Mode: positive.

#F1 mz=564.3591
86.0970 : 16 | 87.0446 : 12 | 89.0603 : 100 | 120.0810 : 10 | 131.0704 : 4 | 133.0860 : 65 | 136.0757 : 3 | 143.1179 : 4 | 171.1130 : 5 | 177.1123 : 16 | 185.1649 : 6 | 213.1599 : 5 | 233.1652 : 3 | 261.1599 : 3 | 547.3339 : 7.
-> Ion formula C24H54NO13+; adduct and structure open. Likely class: Organooxygen compounds. Estimated probability 1.00. Eluted at 4.4 min.
Annotated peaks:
m/z 87.0446 C4H7O2+
m/z 89.0603 C4H9O2+
m/z 131.0704 C6H11O3+
m/z 133.0860 C6H13O3+
m/z 177.1123 C8H17O4+
m/z 547.3339 C24H51O13+ (loss of NH3)

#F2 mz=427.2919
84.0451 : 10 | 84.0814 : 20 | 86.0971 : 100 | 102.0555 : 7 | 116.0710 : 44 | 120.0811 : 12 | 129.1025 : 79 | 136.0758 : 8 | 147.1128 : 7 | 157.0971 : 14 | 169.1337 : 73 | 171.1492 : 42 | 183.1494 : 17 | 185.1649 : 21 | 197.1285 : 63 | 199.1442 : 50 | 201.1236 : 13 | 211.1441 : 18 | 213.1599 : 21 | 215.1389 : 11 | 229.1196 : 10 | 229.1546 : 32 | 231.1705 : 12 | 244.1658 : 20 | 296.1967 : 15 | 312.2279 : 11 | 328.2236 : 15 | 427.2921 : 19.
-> Ion C21H39N4O5+, likely [M+H]+ of C21H38N4O5; structure open. Estimated probability 0.97. Eluted at 4.4 min.
Annotated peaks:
m/z 84.0451 C4H6NO+
m/z 84.0814 C5H10N+
m/z 86.0971 C5H12N+
m/z 102.0555 C4H8NO2+
m/z 116.0710 C5H10NO2+
m/z 120.0811 C8H10N+
m/z 129.1025 C6H13N2O+
m/z 136.0758 C8H10NO+
m/z 147.1128 C6H15N2O2+
m/z 157.0971 C7H13N2O2+
m/z 169.1337 C9H17N2O+
m/z 171.1492 C9H19N2O+
m/z 183.1494 C10H19N2O+
m/z 185.1649 C10H21N2O+
m/z 197.1285 C10H17N2O2+
m/z 199.1442 C10H19N2O2+
m/z 201.1236 C9H17N2O3+
m/z 211.1441 C11H19N2O2+
m/z 213.1599 C11H21N2O2+
m/z 215.1389 C10H19N2O3+
m/z 229.1196 C10H17N2O4+
m/z 229.1546 C11H21N2O3+
m/z 231.1705 C11H23N2O3+
m/z 244.1658 C11H22N3O3+
m/z 296.1967 C15H26N3O3+
m/z 312.2279 C16H30N3O3+
m/z 328.2236 C16H30N3O4+ (loss of C5H9NO)
m/z 427.2921 precursor

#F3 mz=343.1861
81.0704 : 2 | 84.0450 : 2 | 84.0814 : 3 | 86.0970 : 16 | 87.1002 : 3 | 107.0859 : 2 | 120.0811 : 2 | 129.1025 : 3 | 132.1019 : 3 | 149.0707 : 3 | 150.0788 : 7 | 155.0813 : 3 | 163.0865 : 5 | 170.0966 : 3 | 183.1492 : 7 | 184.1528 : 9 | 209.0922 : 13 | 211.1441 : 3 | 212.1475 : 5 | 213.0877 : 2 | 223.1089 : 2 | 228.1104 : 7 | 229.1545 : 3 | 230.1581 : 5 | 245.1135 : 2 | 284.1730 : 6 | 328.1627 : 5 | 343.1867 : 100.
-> Ion formula C16H27N2O6+; adduct and structure open. This ion alone may not settle the call. Estimated probability 0.94. Eluted at 4.4 min.
Annotated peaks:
m/z 81.0704 C6H9+
m/z 84.0450 C4H6NO+
m/z 84.0814 C5H10N+
m/z 86.0970 C5H12N+
m/z 107.0859 C8H11+
m/z 120.0811 C8H10N+
m/z 129.1025 C6H13N2O+
m/z 132.1019 C6H14NO2+
m/z 149.0707 C8H9N2O+
m/z 150.0788 C8H10N2O+•
m/z 155.0813 C7H11N2O2+
m/z 163.0865 C9H11N2O+
m/z 170.0966 C12H12N+
m/z 183.1492 C10H19N2O+
m/z 209.0922 C10H13N2O3+
m/z 211.1441 C11H19N2O2+
m/z 213.0877 C9H13N2O4+
m/z 223.1089 C11H15N2O3+
m/z 228.1104 C10H16N2O4+•
m/z 229.1545 C11H21N2O3+
m/z 245.1135 C10H17N2O5+ (loss of C6H10O)
m/z 284.1730 C14H24N2O4+•
m/z 328.1627 C15H24N2O6+•
m/z 343.1867 precursor

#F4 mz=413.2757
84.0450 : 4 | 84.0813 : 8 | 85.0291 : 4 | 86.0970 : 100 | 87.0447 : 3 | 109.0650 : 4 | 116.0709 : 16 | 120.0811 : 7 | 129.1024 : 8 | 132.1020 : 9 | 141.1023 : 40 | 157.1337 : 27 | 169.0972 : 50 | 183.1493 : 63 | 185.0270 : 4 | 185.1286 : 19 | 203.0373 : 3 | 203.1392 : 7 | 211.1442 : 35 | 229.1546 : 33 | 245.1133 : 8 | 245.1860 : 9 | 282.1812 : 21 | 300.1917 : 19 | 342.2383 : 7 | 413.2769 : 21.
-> Ion C20H37N4O5+, likely [M+H]+ of C20H36N4O5; structure open. Likely class: Polypeptides. Estimated probability 0.99. Eluted at 4.4 min.
Annotated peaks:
m/z 84.0450 C4H6NO+
m/z 84.0813 C5H10N+
m/z 85.0291 C4H5O2+
m/z 86.0970 C5H12N+
m/z 116.0709 C5H10NO2+
m/z 120.0811 C8H10N+
m/z 129.1024 C6H13N2O+
m/z 132.1020 C6H14NO2+
m/z 141.1023 C7H13N2O+
m/z 157.1337 C8H17N2O+
m/z 169.0972 C8H13N2O2+
m/z 183.1493 C10H19N2O+
m/z 185.1286 C9H17N2O2+
m/z 203.1392 C9H19N2O3+
m/z 211.1442 C11H19N2O2+
m/z 229.1546 C11H21N2O3+
m/z 245.1133 C10H17N2O5+
m/z 245.1860 C12H25N2O3+
m/z 282.1812 C14H24N3O3+
m/z 300.1917 C14H26N3O4+
m/z 342.2383 C17H32N3O4+ (loss of C3H5NO)
m/z 413.2769 precursor

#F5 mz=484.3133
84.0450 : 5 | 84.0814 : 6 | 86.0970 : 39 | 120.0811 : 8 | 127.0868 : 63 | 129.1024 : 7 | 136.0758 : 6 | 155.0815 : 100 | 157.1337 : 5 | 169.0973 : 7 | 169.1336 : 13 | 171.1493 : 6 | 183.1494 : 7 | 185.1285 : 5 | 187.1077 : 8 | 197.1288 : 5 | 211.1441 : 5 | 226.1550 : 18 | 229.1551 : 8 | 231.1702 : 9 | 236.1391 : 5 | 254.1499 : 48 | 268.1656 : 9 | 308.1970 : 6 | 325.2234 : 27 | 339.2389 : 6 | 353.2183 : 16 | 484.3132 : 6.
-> Ion C23H42N5O6+, likely [M+H]+ of C23H41N5O6; structure open. Likely class: Polypeptides. Estimated probability 0.98. Eluted at 4.4 min.
Annotated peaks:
m/z 84.0450 C4H6NO+
m/z 84.0814 C5H10N+
m/z 86.0970 C5H12N+
m/z 120.0811 C8H10N+
m/z 127.0868 C6H11N2O+
m/z 129.1024 C6H13N2O+
m/z 136.0758 C8H10NO+
m/z 155.0815 C7H11N2O2+
m/z 157.1337 C8H17N2O+
m/z 169.0973 C8H13N2O2+
m/z 169.1336 C9H17N2O+
m/z 171.1493 C9H19N2O+
m/z 183.1494 C10H19N2O+
m/z 185.1285 C9H17N2O2+
m/z 187.1077 C8H15N2O3+
m/z 197.1288 C10H17N2O2+
m/z 211.1441 C11H19N2O2+
m/z 226.1550 C11H20N3O2+
m/z 229.1551 C11H21N2O3+
m/z 231.1702 C11H23N2O3+
m/z 236.1391 C12H18N3O2+
m/z 254.1499 C12H20N3O3+
m/z 268.1656 C13H22N3O3+
m/z 308.1970 C16H26N3O3+
m/z 325.2234 C16H29N4O3+
m/z 339.2389 C17H31N4O3+
m/z 353.2183 C17H29N4O4+
m/z 484.3132 precursor
Structure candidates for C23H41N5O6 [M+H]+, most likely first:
CCC(C)C(NC(=O)C(NC(=O)C(NC(=O)C1CCCN1C(=O)CN)C(C)C)C(C)C)C(=O)O (in silico) 7%
CC(C)CC(NC(=O)C(NC(=O)C(NC(=O)C1CCCN1C(=O)CN)C(C)C)C(C)C)C(=O)O (in silico) 5%
something else 88%

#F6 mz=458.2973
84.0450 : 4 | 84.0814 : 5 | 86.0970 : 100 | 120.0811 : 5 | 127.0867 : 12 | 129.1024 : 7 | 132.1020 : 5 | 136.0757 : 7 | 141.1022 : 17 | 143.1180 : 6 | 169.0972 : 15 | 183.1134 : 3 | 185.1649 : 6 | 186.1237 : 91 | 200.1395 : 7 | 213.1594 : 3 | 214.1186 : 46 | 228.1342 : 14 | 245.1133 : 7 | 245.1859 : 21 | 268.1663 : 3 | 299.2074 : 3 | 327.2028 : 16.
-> Ion C21H40N5O6+, likely [M+H]+ of C21H39N5O6; structure open. Estimated probability 0.97. Eluted at 4.5 min.
Annotated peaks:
m/z 84.0814 C5H10N+
m/z 86.0970 C5H12N+
m/z 120.0811 C8H10N+
m/z 127.0867 C6H11N2O+
m/z 129.1024 C6H13N2O+
m/z 132.1020 C6H14NO2+
m/z 136.0757 C8H10NO+
m/z 141.1022 C7H13N2O+
m/z 143.1180 C7H15N2O+
m/z 169.0972 C8H13N2O2+
m/z 185.1649 C10H21N2O+
m/z 186.1237 C8H16N3O2+
m/z 200.1395 C9H18N3O2+
m/z 214.1186 C9H16N3O3+
m/z 228.1342 C10H18N3O3+
m/z 245.1133 C10H17N2O5+
m/z 245.1859 C12H25N2O3+
m/z 327.2028 C15H27N4O4+

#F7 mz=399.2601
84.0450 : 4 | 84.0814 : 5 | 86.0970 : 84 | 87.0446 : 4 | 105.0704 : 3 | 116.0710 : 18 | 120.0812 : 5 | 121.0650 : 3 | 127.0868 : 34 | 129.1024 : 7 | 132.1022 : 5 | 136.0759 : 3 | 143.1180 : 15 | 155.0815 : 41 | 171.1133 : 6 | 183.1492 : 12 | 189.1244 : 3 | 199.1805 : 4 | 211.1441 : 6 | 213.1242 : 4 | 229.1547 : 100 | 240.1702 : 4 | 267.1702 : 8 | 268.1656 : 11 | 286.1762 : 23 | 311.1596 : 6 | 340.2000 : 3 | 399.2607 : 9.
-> Ion C19H35N4O5+, likely [M+H]+ of C19H34N4O5; structure open. Likely class: Polypeptides. Estimated probability 0.98. Eluted at 4.5 min.
Annotated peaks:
m/z 84.0814 C5H10N+
m/z 86.0970 C5H12N+
m/z 116.0710 C5H10NO2+
m/z 120.0812 C8H10N+
m/z 127.0868 C6H11N2O+
m/z 129.1024 C6H13N2O+
m/z 132.1022 C6H14NO2+
m/z 143.1180 C7H15N2O+
m/z 155.0815 C7H11N2O2+
m/z 171.1133 C8H15N2O2+
m/z 183.1492 C10H19N2O+
m/z 211.1441 C11H19N2O2+
m/z 229.1547 C11H21N2O3+
m/z 267.1702 C14H23N2O3+
m/z 268.1656 C13H22N3O3+
m/z 286.1762 C13H24N3O4+
m/z 311.1596 C15H23N2O5+ (loss of C4H12N2)
m/z 399.2607 precursor

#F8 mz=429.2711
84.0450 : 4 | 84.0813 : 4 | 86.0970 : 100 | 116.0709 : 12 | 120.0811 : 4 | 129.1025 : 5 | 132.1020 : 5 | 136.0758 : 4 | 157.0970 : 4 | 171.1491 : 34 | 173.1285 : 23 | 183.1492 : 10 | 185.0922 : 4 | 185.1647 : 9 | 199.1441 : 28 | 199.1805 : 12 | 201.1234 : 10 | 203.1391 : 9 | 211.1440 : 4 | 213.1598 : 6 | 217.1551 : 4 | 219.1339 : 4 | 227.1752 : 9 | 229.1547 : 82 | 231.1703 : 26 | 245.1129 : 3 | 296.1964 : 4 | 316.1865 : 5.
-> Ion C20H37N4O6+, likely [M+H]+ of C20H36N4O6; structure open. Estimated probability 0.99. Eluted at 4.5 min.
Annotated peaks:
m/z 84.0450 C4H6NO+
m/z 84.0813 C5H10N+
m/z 86.0970 C5H12N+
m/z 116.0709 C5H10NO2+
m/z 120.0811 C8H10N+
m/z 129.1025 C6H13N2O+
m/z 132.1020 C6H14NO2+
m/z 171.1491 C9H19N2O+
m/z 173.1285 C8H17N2O2+
m/z 183.1492 C10H19N2O+
m/z 185.0922 C8H13N2O3+
m/z 185.1647 C10H21N2O+
m/z 199.1441 C10H19N2O2+
m/z 199.1805 C11H23N2O+
m/z 201.1234 C9H17N2O3+
m/z 203.1391 C9H19N2O3+
m/z 211.1440 C11H19N2O2+
m/z 213.1598 C11H21N2O2+
m/z 227.1752 C12H23N2O2+
m/z 229.1547 C11H21N2O3+
m/z 231.1703 C11H23N2O3+
m/z 316.1865 C14H26N3O5+

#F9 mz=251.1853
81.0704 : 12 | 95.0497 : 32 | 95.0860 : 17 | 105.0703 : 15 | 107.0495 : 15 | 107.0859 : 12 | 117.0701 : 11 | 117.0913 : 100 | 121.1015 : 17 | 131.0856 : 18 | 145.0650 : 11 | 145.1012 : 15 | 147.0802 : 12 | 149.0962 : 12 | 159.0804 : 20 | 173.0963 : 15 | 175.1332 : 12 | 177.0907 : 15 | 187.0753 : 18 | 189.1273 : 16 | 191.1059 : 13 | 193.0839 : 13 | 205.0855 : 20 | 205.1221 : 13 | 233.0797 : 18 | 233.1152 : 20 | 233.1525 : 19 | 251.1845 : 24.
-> Ion C12H27O5+, likely [M+H]+ of C12H26O5; structure open. Likely class: Organooxygen compounds. Estimated probability 0.94. Eluted at 4.5 min.
Annotated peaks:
m/z 81.0704 C6H9+
m/z 95.0497 C6H7O+
m/z 95.0860 C7H11+
m/z 105.0703 C8H9+
m/z 107.0495 C7H7O+
m/z 107.0859 C8H11+
m/z 117.0701 C9H9+
m/z 117.0913 C6H13O2+
m/z 121.1015 C9H13+
m/z 131.0856 C10H11+
m/z 149.0962 C10H13O+
m/z 175.1332 C9H19O3+ (loss of C3H8O2)
m/z 251.1845 precursor

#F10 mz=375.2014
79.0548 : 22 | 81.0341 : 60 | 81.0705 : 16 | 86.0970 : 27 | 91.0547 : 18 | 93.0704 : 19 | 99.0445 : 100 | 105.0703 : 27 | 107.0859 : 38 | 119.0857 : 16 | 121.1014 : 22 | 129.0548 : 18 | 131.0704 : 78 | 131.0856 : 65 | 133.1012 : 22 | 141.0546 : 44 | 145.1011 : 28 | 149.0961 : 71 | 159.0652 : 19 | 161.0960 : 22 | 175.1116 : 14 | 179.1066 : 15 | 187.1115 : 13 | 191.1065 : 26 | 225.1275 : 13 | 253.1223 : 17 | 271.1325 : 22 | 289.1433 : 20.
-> Level 4: C18H31O8+. Eluted at 4.6 min.
Annotated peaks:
m/z 79.0548 C6H7+
m/z 81.0341 C5H5O+
m/z 81.0705 C6H9+
m/z 91.0547 C7H7+
m/z 93.0704 C7H9+
m/z 99.0445 C5H7O2+
m/z 105.0703 C8H9+
m/z 107.0859 C8H11+
m/z 119.0857 C9H11+
m/z 121.1014 C9H13+
m/z 129.0548 C6H9O3+
m/z 131.0704 C6H11O3+
m/z 131.0856 C10H11+
m/z 133.1012 C10H13+
m/z 141.0546 C7H9O3+
m/z 145.1011 C11H13+
m/z 149.0961 C10H13O+
m/z 159.0652 C7H11O4+
m/z 161.0960 C11H13O+
m/z 175.1116 C12H15O+
m/z 179.1066 C11H15O2+
m/z 187.1115 C13H15O+
m/z 191.1065 C12H15O2+
m/z 225.1275 C16H17O+
m/z 271.1325 C17H19O3+
m/z 289.1433 C17H21O4+ (loss of CH10O4)

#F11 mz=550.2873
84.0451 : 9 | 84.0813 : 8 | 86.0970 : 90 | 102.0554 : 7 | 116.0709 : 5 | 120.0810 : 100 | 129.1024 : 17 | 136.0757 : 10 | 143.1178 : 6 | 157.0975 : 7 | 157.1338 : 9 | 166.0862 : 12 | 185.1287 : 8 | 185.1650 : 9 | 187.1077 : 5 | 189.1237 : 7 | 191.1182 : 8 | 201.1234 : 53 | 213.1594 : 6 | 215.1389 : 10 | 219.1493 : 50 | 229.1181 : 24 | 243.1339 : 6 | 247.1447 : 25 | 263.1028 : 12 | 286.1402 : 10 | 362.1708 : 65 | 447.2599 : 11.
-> Ion C26H40N5O8+, likely [M+H]+ of C26H39N5O8; structure open. Likely class: Polypeptides. Estimated probability 0.94. Eluted at 4.7 min.
Annotated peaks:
m/z 84.0451 C4H6NO+
m/z 84.0813 C5H10N+
m/z 86.0970 C5H12N+
m/z 102.0554 C4H8NO2+
m/z 116.0709 C5H10NO2+
m/z 120.0810 C8H10N+
m/z 129.1024 C6H13N2O+
m/z 136.0757 C8H10NO+
m/z 143.1178 C7H15N2O+
m/z 157.0975 C7H13N2O2+
m/z 157.1338 C8H17N2O+
m/z 166.0862 C9H12NO2+
m/z 185.1287 C9H17N2O2+
m/z 185.1650 C10H21N2O+
m/z 187.1077 C8H15N2O3+
m/z 189.1237 C8H17N2O3+
m/z 191.1182 C11H15N2O+
m/z 201.1234 C9H17N2O3+
m/z 213.1594 C11H21N2O2+
m/z 215.1389 C10H19N2O3+
m/z 219.1493 C13H19N2O+
m/z 229.1181 C10H17N2O4+
m/z 243.1339 C11H19N2O4+
m/z 247.1447 C14H19N2O2+
m/z 263.1028 C13H15N2O4+
m/z 286.1402 C12H20N3O5+
m/z 362.1708 C18H24N3O5+
m/z 447.2599 C23H35N4O5+

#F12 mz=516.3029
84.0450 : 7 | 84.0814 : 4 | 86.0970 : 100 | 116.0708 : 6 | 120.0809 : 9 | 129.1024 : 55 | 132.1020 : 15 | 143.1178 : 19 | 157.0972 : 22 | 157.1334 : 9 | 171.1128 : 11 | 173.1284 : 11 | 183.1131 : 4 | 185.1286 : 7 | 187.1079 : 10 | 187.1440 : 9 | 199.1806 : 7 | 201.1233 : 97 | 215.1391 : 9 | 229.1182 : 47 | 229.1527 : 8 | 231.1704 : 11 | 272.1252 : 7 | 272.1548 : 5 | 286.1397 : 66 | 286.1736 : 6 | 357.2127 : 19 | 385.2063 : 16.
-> Ion C23H42N5O8+, likely [M+H]+ of C23H41N5O8; structure open. Estimated probability 0.99. Eluted at 4.8 min.
Annotated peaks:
m/z 84.0450 C4H6NO+
m/z 84.0814 C5H10N+
m/z 86.0970 C5H12N+
m/z 116.0708 C5H10NO2+
m/z 120.0809 C8H10N+
m/z 129.1024 C6H13N2O+
m/z 132.1020 C6H14NO2+
m/z 143.1178 C7H15N2O+
m/z 157.0972 C7H13N2O2+
m/z 157.1334 C8H17N2O+
m/z 171.1128 C8H15N2O2+
m/z 173.1284 C8H17N2O2+
m/z 183.1131 C9H15N2O2+
m/z 185.1286 C9H17N2O2+
m/z 187.1079 C8H15N2O3+
m/z 187.1440 C9H19N2O2+
m/z 199.1806 C11H23N2O+
m/z 201.1233 C9H17N2O3+
m/z 215.1391 C10H19N2O3+
m/z 229.1182 C10H17N2O4+
m/z 231.1704 C11H23N2O3+
m/z 272.1252 C11H18N3O5+
m/z 286.1397 C12H20N3O5+
m/z 357.2127 C16H29N4O5+

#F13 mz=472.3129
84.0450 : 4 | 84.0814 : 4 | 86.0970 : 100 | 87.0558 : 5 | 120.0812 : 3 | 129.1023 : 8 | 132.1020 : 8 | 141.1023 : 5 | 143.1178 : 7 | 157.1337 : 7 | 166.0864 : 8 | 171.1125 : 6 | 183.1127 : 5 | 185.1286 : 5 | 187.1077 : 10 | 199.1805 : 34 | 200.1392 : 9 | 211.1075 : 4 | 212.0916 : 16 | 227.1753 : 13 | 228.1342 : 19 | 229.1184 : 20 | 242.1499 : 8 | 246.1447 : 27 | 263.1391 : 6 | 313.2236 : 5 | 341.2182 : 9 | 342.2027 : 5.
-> Ion C22H42N5O6+, likely [M+H]+ of C22H41N5O6; structure open. Estimated probability 0.95. Eluted at 4.8 min.
Annotated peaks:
m/z 86.0970 C5H12N+
m/z 87.0558 C3H7N2O+
m/z 129.1023 C6H13N2O+
m/z 132.1020 C6H14NO2+
m/z 141.1023 C7H13N2O+
m/z 143.1178 C7H15N2O+
m/z 157.1337 C8H17N2O+
m/z 166.0864 C9H12NO2+
m/z 171.1125 C8H15N2O2+
m/z 183.1127 C9H15N2O2+
m/z 185.1286 C9H17N2O2+
m/z 187.1077 C8H15N2O3+
m/z 199.1805 C11H23N2O+
m/z 200.1392 C9H18N3O2+
m/z 211.1075 C10H15N2O3+
m/z 212.0916 C10H14NO4+
m/z 227.1753 C12H23N2O2+
m/z 228.1342 C10H18N3O3+
m/z 229.1184 C10H17N2O4+
m/z 242.1499 C11H20N3O3+
m/z 246.1447 C10H20N3O4+
m/z 313.2236 C15H29N4O3+
m/z 341.2182 C16H29N4O4+
m/z 342.2027 C16H28N3O5+

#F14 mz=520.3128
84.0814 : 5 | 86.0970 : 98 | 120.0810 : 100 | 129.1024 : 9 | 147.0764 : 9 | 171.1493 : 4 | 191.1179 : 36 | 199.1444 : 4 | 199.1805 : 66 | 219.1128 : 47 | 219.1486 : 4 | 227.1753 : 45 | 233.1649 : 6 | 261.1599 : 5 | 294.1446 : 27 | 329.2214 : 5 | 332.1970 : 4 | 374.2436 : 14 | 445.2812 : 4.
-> Ion C26H42N5O6+, likely [M+H]+ of C26H41N5O6; structure open. Likely class: Polypeptides. Estimated probability 1.00. Eluted at 4.9 min.
Annotated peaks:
m/z 84.0814 C5H10N+
m/z 86.0970 C5H12N+
m/z 120.0810 C8H10N+
m/z 129.1024 C6H13N2O+
m/z 147.0764 C5H11N2O3+
m/z 171.1493 C9H19N2O+
m/z 191.1179 C11H15N2O+
m/z 199.1805 C11H23N2O+
m/z 219.1128 C12H15N2O2+
m/z 227.1753 C12H23N2O2+
m/z 233.1649 C14H21N2O+
m/z 261.1599 C15H21N2O2+
m/z 294.1446 C14H20N3O4+
m/z 374.2436 C21H32N3O3+

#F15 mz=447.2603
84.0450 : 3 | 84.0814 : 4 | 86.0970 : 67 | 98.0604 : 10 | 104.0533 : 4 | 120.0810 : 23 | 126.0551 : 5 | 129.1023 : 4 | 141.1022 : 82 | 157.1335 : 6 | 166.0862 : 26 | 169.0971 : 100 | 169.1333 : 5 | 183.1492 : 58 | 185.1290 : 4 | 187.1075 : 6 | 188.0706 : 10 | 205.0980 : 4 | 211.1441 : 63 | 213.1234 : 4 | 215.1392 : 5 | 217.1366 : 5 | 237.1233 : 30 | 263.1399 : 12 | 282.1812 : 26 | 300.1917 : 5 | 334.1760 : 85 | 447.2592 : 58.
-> Ion C23H35N4O5+, likely [M+H]+ of C23H34N4O5; structure open. Likely class: Polypeptides. Estimated probability 0.96. Eluted at 4.9 min.
Annotated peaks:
m/z 84.0814 C5H10N+
m/z 86.0970 C5H12N+
m/z 98.0604 C5H8NO+
m/z 120.0810 C8H10N+
m/z 126.0551 C6H8NO2+
m/z 141.1022 C7H13N2O+
m/z 157.1335 C8H17N2O+
m/z 166.0862 C9H12NO2+
m/z 169.0971 C8H13N2O2+
m/z 169.1333 C9H17N2O+
m/z 183.1492 C10H19N2O+
m/z 185.1290 C9H17N2O2+
m/z 187.1075 C8H15N2O3+
m/z 188.0706 C11H10NO2+
m/z 211.1441 C11H19N2O2+
m/z 213.1234 C10H17N2O3+
m/z 215.1392 C10H19N2O3+
m/z 237.1233 C12H17N2O3+
m/z 263.1399 C14H19N2O3+
m/z 282.1812 C14H24N3O3+
m/z 300.1917 C14H26N3O4+
m/z 334.1760 C17H24N3O4+
m/z 447.2592 precursor
Structure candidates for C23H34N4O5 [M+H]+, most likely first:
CC(C)CC(N)C(=O)N1CCCC1C(=O)NC(C)C(=O)NC(Cc1ccccc1)C(=O)O (in silico) 6%
CCC(C)C(N)C(=O)N1CCCC1C(=O)NC(C)C(=O)NC(Cc1ccccc1)C(=O)O (in silico) 4%
something else 90%

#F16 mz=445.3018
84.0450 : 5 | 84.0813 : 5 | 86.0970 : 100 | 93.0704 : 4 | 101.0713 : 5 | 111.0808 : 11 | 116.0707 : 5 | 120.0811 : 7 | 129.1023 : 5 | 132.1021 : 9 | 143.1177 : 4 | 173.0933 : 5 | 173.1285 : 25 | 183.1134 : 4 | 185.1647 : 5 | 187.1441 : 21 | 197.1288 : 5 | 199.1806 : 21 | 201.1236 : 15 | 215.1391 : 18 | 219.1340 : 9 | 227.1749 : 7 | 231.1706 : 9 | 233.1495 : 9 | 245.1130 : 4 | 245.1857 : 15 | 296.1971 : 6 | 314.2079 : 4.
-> Ion C21H41N4O6+, likely [M+H]+ of C21H40N4O6; structure open. Estimated probability 0.95. Eluted at 4.9 min.
Annotated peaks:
m/z 84.0450 C4H6NO+
m/z 84.0813 C5H10N+
m/z 86.0970 C5H12N+
m/z 93.0704 C7H9+
m/z 101.0713 C4H9N2O+
m/z 111.0808 C7H11O+
m/z 116.0707 C5H10NO2+
m/z 120.0811 C8H10N+
m/z 129.1023 C6H13N2O+
m/z 132.1021 C6H14NO2+
m/z 143.1177 C7H15N2O+
m/z 173.0933 C7H13N2O3+
m/z 173.1285 C8H17N2O2+
m/z 183.1134 C9H15N2O2+
m/z 185.1647 C10H21N2O+
m/z 187.1441 C9H19N2O2+
m/z 197.1288 C10H17N2O2+
m/z 199.1806 C11H23N2O+
m/z 201.1236 C9H17N2O3+
m/z 215.1391 C10H19N2O3+
m/z 219.1340 C9H19N2O4+
m/z 227.1749 C12H23N2O2+
m/z 231.1706 C11H23N2O3+
m/z 233.1495 C10H21N2O4+
m/z 245.1130 C10H17N2O5+
m/z 245.1857 C12H25N2O3+
m/z 296.1971 C15H26N3O3+
m/z 314.2079 C15H28N3O4+

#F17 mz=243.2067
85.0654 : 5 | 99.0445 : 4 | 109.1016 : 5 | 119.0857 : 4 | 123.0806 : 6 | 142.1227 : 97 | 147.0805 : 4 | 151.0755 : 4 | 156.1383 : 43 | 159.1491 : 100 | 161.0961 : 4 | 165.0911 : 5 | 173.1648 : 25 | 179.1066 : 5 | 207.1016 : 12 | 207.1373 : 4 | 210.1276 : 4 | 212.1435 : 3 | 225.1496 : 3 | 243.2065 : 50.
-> Ion C13H27N2O2+, likely [M+H]+ of C13H26N2O2; structure open. Estimated probability 0.99. Eluted at 4.9 min.
Annotated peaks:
m/z 85.0654 C5H9O+
m/z 99.0445 C5H7O2+
m/z 109.1016 C8H13+
m/z 119.0857 C9H11+
m/z 123.0806 C8H11O+
m/z 142.1227 C8H16NO+
m/z 156.1383 C9H18NO+ (loss of C4H9NO)
m/z 159.1491 C8H19N2O+ (loss of C5H8O)
m/z 173.1648 C9H21N2O+ (loss of C4H6O)
m/z 243.2065 precursor
Structure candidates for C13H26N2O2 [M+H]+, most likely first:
N-[4-(butanoylamino)butyl]-3-methylbutanamide, CCCC(=O)NCCCCNC(=O)CC(C)C 28%
CCCCC(=O)NCCCCNC(=O)CCC (in silico) 3%
something else 69%

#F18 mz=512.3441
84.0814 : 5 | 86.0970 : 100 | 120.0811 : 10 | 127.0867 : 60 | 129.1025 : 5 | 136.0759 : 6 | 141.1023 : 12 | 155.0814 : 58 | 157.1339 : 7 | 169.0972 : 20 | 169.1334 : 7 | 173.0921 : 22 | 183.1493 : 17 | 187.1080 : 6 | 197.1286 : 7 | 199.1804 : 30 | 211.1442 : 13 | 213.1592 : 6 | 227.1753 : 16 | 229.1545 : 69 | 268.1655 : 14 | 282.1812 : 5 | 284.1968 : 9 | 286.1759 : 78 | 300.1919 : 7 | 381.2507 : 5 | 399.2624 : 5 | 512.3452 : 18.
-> Ion C25H46N5O6+, likely [M+H]+ of C25H45N5O6; structure open. Likely class: Polypeptides. Estimated probability 0.94. Eluted at 4.9 min.
Annotated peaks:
m/z 84.0814 C5H10N+
m/z 86.0970 C5H12N+
m/z 120.0811 C8H10N+
m/z 127.0867 C6H11N2O+
m/z 129.1025 C6H13N2O+
m/z 136.0759 C8H10NO+
m/z 141.1023 C7H13N2O+
m/z 155.0814 C7H11N2O2+
m/z 157.1339 C8H17N2O+
m/z 169.0972 C8H13N2O2+
m/z 169.1334 C9H17N2O+
m/z 173.0921 C7H13N2O3+
m/z 183.1493 C10H19N2O+
m/z 187.1080 C8H15N2O3+
m/z 197.1286 C10H17N2O2+
m/z 199.1804 C11H23N2O+
m/z 211.1442 C11H19N2O2+
m/z 213.1592 C11H21N2O2+
m/z 227.1753 C12H23N2O2+
m/z 229.1545 C11H21N2O3+
m/z 268.1655 C13H22N3O3+
m/z 282.1812 C14H24N3O3+
m/z 284.1968 C14H26N3O3+
m/z 286.1759 C13H24N3O4+
m/z 300.1919 C14H26N3O4+
m/z 381.2507 C19H33N4O4+
m/z 512.3452 precursor

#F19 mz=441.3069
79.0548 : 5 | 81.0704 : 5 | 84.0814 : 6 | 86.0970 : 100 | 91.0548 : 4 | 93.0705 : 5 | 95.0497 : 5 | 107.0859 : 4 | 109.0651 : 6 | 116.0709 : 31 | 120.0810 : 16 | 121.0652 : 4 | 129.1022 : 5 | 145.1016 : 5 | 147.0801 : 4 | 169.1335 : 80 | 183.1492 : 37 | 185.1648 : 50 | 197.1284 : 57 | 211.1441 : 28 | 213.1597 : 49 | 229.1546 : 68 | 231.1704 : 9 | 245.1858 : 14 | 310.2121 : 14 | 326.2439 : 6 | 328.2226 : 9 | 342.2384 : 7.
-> Ion C22H41N4O5+, likely [M+H]+ of C22H40N4O5; structure open. Estimated probability 0.97. Eluted at 5.0 min.
Annotated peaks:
m/z 79.0548 C6H7+
m/z 81.0704 C6H9+
m/z 84.0814 C5H10N+
m/z 86.0970 C5H12N+
m/z 91.0548 C7H7+
m/z 93.0705 C7H9+
m/z 95.0497 C6H7O+
m/z 107.0859 C8H11+
m/z 109.0651 C7H9O+
m/z 116.0709 C5H10NO2+
m/z 120.0810 C8H10N+
m/z 121.0652 C8H9O+
m/z 129.1022 C6H13N2O+
m/z 145.1016 C11H13+
m/z 147.0801 C10H11O+
m/z 169.1335 C9H17N2O+
m/z 183.1492 C10H19N2O+
m/z 185.1648 C10H21N2O+
m/z 197.1284 C10H17N2O2+
m/z 211.1441 C11H19N2O2+
m/z 213.1597 C11H21N2O2+
m/z 229.1546 C11H21N2O3+
m/z 231.1704 C11H23N2O3+
m/z 245.1858 C12H25N2O3+
m/z 310.2121 C16H28N3O3+
m/z 326.2439 C17H32N3O3+
m/z 328.2226 C16H30N3O4+
m/z 342.2384 C17H32N3O4+ (loss of C5H9NO)

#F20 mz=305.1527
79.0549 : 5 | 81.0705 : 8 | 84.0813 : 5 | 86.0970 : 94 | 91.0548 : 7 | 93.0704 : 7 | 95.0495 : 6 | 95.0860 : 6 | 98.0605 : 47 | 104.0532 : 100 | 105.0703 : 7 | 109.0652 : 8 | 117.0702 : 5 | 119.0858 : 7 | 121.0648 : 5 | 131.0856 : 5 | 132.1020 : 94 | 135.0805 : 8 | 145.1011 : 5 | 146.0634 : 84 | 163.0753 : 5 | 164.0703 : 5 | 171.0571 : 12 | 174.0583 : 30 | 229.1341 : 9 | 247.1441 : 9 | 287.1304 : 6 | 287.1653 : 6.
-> Ion C13H25N2O4S+, likely [M+H]+ of C13H24N2O4S; structure open. Likely class: Carboxylic acids and derivatives. Estimated probability 0.92. Eluted at 5.0 min.
Annotated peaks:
m/z 79.0549 C6H7+
m/z 81.0705 C6H9+
m/z 84.0813 C5H10N+
m/z 86.0970 C5H12N+
m/z 91.0548 C7H7+
m/z 93.0704 C7H9+
m/z 95.0495 C6H7O+
m/z 95.0860 C7H11+
m/z 98.0605 C5H8NO+
m/z 104.0532 C4H10NS+
m/z 105.0703 C8H9+
m/z 109.0652 C7H9O+
m/z 117.0702 C9H9+
m/z 119.0858 C9H11+
m/z 121.0648 C8H9O+
m/z 131.0856 C10H11+
m/z 132.1020 C6H14NO2+
m/z 135.0805 C9H11O+
m/z 145.1011 C11H13+
m/z 146.0634 C6H12NOS+
m/z 163.0753 C10H11O2+
m/z 164.0703 C9H10NO2+
m/z 174.0583 C7H12NO2S+
Structure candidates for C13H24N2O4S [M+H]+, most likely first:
N-acetyl-methionyl-leucine, CSCCC(NC(C)=O)C(=O)NC(CC(C)C)C(=O)O 42%
N-acetyl-methionyl-isoleucine, CCC(C)C(NC(=O)C(CCSC)NC(C)=O)C(=O)O 10%
something else 48%

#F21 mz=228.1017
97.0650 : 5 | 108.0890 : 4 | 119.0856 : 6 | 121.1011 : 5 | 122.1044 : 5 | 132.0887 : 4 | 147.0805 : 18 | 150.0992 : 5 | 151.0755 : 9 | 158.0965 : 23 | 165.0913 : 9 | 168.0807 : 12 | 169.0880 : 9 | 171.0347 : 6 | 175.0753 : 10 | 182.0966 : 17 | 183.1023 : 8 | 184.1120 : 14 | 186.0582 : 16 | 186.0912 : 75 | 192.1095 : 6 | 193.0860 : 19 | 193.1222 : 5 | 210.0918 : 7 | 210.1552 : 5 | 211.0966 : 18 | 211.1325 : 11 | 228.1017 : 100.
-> Ion formula C14H14NO2+; adduct and structure open. Estimated probability 0.99. Eluted at 5.0 min.
Annotated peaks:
m/z 97.0650 C6H9O+
m/z 119.0856 C9H11+
m/z 147.0805 C10H11O+ (loss of C4H3NO)
m/z 151.0755 C9H11O2+ (loss of C5H3N)
m/z 158.0965 C11H12N+ (loss of C3H2O2)
m/z 168.0807 C12H10N+ (loss of C2H4O2)
m/z 169.0880 C12H11N+•
m/z 175.0753 C11H11O2+ (loss of C3H3N)
m/z 182.0966 C13H12N+ (loss of CH2O2)
m/z 184.1120 C13H14N+ (loss of CO2)
m/z 186.0912 C12H12NO+ (loss of C2H2O)
m/z 210.0918 C14H12NO+ (loss of H2O)
m/z 228.1017 precursor

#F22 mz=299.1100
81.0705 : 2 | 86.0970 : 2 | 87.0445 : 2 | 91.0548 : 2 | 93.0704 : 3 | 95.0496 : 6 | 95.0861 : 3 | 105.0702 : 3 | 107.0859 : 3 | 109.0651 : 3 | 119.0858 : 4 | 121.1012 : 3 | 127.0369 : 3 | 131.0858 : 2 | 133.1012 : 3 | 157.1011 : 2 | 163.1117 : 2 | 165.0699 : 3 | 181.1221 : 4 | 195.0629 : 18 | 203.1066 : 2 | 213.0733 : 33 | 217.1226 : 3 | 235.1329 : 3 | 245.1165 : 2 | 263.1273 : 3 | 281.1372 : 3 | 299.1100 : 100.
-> Ion C12H20NaO7+, likely [M+Na]+ of C12H20O7; structure open. Estimated probability 0.95. Eluted at 5.0 min.
Annotated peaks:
m/z 81.0705 C6H9+
m/z 87.0445 C4H7O2+
m/z 91.0548 C7H7+
m/z 93.0704 C7H9+
m/z 95.0496 C6H7O+
m/z 95.0861 C7H11+
m/z 105.0702 C8H9+
m/z 107.0859 C8H11+
m/z 109.0651 C7H9O+
m/z 119.0858 C9H11+
m/z 121.1012 C9H13+
m/z 127.0369 C4H8NaO3+
m/z 131.0858 C10H11+
m/z 133.1012 C10H13+
m/z 157.1011 C12H13+
m/z 163.1117 C11H15O+
m/z 181.1221 C11H17O2+
m/z 195.0629 C8H12NaO4+
m/z 213.0733 C8H14NaO5+ (loss of C4H6O2)
m/z 299.1100 precursor
Structure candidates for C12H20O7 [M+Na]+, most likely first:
3R-[3R-(3R-Hydroxybutyryloxy)-butyryloxy)buteric acid, CC(O)CC(=O)OC(C)CC(=O)OC(C)CC(=O)O 49%
something else 51%

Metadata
Source given for the study: environmental samples
Mass spectrometer: Q Exactive
Sample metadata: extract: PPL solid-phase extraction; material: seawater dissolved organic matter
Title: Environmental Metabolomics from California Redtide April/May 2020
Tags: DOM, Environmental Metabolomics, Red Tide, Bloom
